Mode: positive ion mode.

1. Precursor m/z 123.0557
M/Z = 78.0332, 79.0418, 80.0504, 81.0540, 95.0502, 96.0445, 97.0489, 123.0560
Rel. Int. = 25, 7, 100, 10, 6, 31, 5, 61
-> Nicotinamide, NC(=O)c1cccnc1; C6H6N2O, [M+H]+. No standard was run. It comes off at 0.4 min.
Ranked candidates for C6H6N2O [M+H]+: Nicotinamide, NC(=O)c1cccnc1 (90%) | other (10%)
Peaks: m/z 123.0560 C6H7N2O+ precursor | m/z 96.0445 C5H6NO+ | m/z 80.0504 C5H6N+ | m/z 78.0332 C5H4N+

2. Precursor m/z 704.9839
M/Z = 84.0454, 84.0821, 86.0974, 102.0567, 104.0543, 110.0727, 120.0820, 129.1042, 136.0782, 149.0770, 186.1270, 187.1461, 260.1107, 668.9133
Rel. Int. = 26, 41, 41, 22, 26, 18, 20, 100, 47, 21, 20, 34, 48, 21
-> Ion C18H21BrF3N2O19+; neutral C18H20BrF3N2O19, RDBE 8; structure open. It comes off at 3.9 min.
Peaks: m/z 187.1461 C9H19N2O2+ | m/z 186.1270 C13H16N+ | m/z 136.0782 C5H11FNO2+ | m/z 129.1042 C6H13N2O+ | m/z 102.0567 C4H8NO2+ | m/z 86.0974 C5H12N+ | m/z 84.0821 C5H10N+ | m/z 84.0454 C4H6NO+

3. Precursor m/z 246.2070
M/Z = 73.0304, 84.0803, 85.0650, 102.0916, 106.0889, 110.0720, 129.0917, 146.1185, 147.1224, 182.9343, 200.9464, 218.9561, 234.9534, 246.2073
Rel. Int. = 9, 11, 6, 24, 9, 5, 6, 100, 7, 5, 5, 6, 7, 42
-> Ion C13H28NO3+, likely [M+H]+ of C13H27NO3; structure open. It comes off at 0.4 min.
Ranked candidates for C13H27NO3 [M+H]+: CC1(C)CC(O)CC(C)(C)N1CCOCCO (in silico) (17%) | CC(C)(O)CON1C(C)(C)CC(O)CC1(C)C (9%) | other (74%)
Peaks: m/z 246.2073 C13H28NO3+ precursor | m/z 146.1185 C7H16NO2+ | m/z 129.0917 C7H13O2+ | m/z 102.0916 C5H12NO+ | m/z 85.0650 C5H9O+ | m/z 84.0803 C5H10N+

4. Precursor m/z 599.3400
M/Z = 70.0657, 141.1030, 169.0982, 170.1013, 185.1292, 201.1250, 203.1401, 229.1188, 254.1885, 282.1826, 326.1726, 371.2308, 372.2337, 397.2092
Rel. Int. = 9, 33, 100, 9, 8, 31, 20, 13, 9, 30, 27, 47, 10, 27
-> Ion C27H47N6O9+, likely [M+H]+ of C27H46N6O9; structure open. Likely class: Polypeptides. It comes off at 3.3 min.
Peaks: m/z 326.1726 C15H24N3O5+ | m/z 282.1826 C14H24N3O3+ | m/z 254.1885 C13H24N3O2+ | m/z 203.1401 C9H19N2O3+ | m/z 201.1250 C9H17N2O3+ | m/z 185.1292 C9H17N2O2+ | m/z 169.0982 C8H13N2O2+ | m/z 141.1030 C7H13N2O+ | m/z 70.0657 C4H8N+

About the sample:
Sample origin: Mus musculus
Acquired on: impact
Preparation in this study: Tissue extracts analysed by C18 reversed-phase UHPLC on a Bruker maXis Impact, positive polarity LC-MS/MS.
Material: cervix
Treatment: Trichomonas colonization
Method: C18 RP-UHPLC positive maXis Impact
Tags: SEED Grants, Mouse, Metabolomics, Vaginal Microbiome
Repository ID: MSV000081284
